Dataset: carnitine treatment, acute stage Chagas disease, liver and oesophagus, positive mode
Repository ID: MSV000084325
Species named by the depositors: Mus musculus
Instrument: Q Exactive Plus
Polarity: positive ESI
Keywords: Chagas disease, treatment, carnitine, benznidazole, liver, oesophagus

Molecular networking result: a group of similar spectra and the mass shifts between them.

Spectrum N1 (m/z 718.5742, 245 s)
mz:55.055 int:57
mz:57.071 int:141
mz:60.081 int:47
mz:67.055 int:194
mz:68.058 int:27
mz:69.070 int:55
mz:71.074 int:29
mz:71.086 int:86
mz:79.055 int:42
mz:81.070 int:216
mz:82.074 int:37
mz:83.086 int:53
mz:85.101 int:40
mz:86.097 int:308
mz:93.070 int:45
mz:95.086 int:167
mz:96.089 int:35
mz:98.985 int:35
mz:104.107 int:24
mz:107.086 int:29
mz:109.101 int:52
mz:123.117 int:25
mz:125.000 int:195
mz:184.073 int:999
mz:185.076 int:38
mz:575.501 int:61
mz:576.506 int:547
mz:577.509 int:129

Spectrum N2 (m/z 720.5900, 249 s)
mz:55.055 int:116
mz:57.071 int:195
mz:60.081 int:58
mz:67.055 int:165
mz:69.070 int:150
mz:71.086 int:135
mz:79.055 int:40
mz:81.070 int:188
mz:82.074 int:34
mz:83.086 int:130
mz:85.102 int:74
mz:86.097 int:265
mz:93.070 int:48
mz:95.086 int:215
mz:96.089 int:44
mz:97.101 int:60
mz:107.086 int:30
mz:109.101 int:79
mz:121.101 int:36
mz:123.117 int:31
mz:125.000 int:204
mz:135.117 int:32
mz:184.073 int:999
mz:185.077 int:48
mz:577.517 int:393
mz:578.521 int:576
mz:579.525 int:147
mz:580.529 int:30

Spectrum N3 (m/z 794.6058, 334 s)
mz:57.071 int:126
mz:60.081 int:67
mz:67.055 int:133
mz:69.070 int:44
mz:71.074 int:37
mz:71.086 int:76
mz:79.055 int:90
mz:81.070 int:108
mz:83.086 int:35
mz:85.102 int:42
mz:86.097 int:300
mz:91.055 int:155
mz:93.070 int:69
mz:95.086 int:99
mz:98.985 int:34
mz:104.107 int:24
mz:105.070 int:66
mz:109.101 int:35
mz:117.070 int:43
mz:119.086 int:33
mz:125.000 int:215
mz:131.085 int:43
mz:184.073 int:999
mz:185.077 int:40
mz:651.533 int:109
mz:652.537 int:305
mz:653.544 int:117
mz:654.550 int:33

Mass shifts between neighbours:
N1 to N3: +76.032, +C6H4
N1 to N2: +2.016, +H2

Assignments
N3: [M+H]+ of PC O-38:5, C46H84NO7P (rule-based lipid annotation).
N1: Level 3: PC O-32:1 | C40H80NO7P | [M+H]+.
N2: ether phosphatidylcholine; PC O-32:0; C40H82NO7P; [M+H]+. Sum composition; the individual chains are not resolved.
